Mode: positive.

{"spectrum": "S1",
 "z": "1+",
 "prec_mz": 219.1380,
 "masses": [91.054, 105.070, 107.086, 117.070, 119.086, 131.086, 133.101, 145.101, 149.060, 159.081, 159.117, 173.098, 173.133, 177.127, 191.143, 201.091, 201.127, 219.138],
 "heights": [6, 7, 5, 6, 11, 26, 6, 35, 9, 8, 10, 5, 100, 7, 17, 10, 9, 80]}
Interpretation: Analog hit: parthenolide | C=C1C(=O)OC2C1CCC(C)=CCCC1(C)OC21 | [M+H-H2O]+ | delta -12.0000 | -C. Ion formula C14H19O2+. The scaffold is a hypothesis. It comes off at 7.7 min.
Annotated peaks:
- 219.138 C14H19O2+ precursor
- 201.127 C14H17O+ (H2O lost)
- 191.143 C13H19O+ (CO lost)
- 177.127 C12H17O+ (C2H2O lost)
- 173.133 C13H17+ (CH2O2 lost)
- 159.117 C12H15+ (C2H4O2 lost)
- 159.081 C11H11O+ (C3H8O lost)
- 149.060 C9H9O2+ (C5H10 lost)
- 119.086 C9H11+
- 117.070 C9H9+
- 107.086 C8H11+
- 105.070 C8H9+
- 91.054 C7H7+

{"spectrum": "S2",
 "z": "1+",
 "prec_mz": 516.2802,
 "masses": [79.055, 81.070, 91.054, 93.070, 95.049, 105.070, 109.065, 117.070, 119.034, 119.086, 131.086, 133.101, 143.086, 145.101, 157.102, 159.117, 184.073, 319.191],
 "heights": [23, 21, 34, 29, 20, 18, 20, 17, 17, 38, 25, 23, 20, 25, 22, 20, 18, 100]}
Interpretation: Ion C25H42NO10+, likely [M+NH4]+ of C25H38O10; structure open. It comes off at 7.7 min.
Annotated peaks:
- 319.191 C19H27O4+
- 184.073 C9H12O4+•
- 159.117 C12H15+
- 157.102 C12H13+
- 143.086 C11H11+
- 119.086 C9H11+
- 119.034 C4H7O4+
- 117.070 C9H9+
- 109.065 C7H9O+
- 105.070 C8H9+
- 95.049 C6H7O+
- 93.070 C7H9+
- 91.054 C7H7+
- 81.070 C6H9+
- 79.055 C6H7+

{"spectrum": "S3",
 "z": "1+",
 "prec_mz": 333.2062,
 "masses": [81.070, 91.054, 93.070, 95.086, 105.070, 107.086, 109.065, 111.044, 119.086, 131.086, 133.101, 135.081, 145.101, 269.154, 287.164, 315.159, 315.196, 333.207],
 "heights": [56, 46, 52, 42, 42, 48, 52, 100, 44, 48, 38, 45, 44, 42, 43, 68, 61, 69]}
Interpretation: Composition C20H29O4+; not identified further. It comes off at 7.8 min.
Annotated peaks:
- 333.207 C20H29O4+ precursor
- 315.196 C20H27O3+ (H2O lost)
- 287.164 C18H23O3+ (C2H6O lost)
- 269.154 C18H21O2+ (C2H8O2 lost)
- 119.086 C9H11+
- 111.044 C6H7O2+
- 109.065 C7H9O+
- 107.086 C8H11+
- 105.070 C8H9+
- 95.086 C7H11+
- 93.070 C7H9+
- 91.054 C7H7+
- 81.070 C6H9+

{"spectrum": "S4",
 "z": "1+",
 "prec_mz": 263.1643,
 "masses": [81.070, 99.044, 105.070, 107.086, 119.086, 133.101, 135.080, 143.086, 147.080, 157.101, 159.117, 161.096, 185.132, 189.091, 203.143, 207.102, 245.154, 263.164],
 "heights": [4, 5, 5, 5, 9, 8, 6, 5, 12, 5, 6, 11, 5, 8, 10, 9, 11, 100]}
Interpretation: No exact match. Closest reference: artemisinin, CC1CCC2C(C)C(=O)OC3OC4(C)CCC1C32OO4 ([M+H-H2O]+ 265.1434), shifted by -1.9793 (+CH2 -O). That gives C16H23O3+. The formula is firmer than the structure. It comes off at 7.8 min.
Annotated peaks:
- 263.164 C16H23O3+ precursor
- 245.154 C16H21O2+ (H2O lost)
- 207.102 C12H15O3+ (C4H8 lost)
- 203.143 C14H19O+ (C2H4O2 lost)
- 189.091 C12H13O2+ (C4H10O lost)
- 185.132 C14H17+ (C2H6O3 lost)
- 161.096 C11H13O+
- 159.117 C12H15+
- 157.101 C12H13+
- 147.080 C10H11O+
- 143.086 C11H11+
- 119.086 C9H11+
- 107.086 C8H11+
- 105.070 C8H9+
- 99.044 C5H7O2+
- 81.070 C6H9+

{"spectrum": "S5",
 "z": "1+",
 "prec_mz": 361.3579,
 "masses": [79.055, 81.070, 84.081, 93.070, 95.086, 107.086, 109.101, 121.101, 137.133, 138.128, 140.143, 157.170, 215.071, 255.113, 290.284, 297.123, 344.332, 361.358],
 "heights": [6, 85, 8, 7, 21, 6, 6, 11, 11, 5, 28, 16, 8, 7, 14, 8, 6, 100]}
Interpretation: Ion C24H45N2+, likely [M+H]+ of C24H44N2; structure open. It comes off at 7.8 min.
Annotated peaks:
- 361.358 C24H45N2+ precursor
- 344.332 C24H42N+ (NH3 lost)
- 290.284 C20H36N+ (C4H9N lost)
- 157.170 C9H21N2+
- 140.143 C9H18N+
- 138.128 C9H16N+
- 137.133 C10H17+
- 109.101 C8H13+
- 107.086 C8H11+
- 95.086 C7H11+
- 93.070 C7H9+
- 84.081 C5H10N+
- 81.070 C6H9+
- 79.055 C6H7+
Possible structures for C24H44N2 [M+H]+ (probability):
- CC(C)=CCCC(C)=CCCC(C)=CCN(CC=C(C)C)CCCCN (in silico), p=21%
- something else, p=79%

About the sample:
Source given for the study: Ocean Environmental Samples
MS platform: Q Exactive
Setting: ocean, CCE P2107 cruise
Method: Q Exactive
Project: 220420 CCEP2107JA EnvMetabOrbi
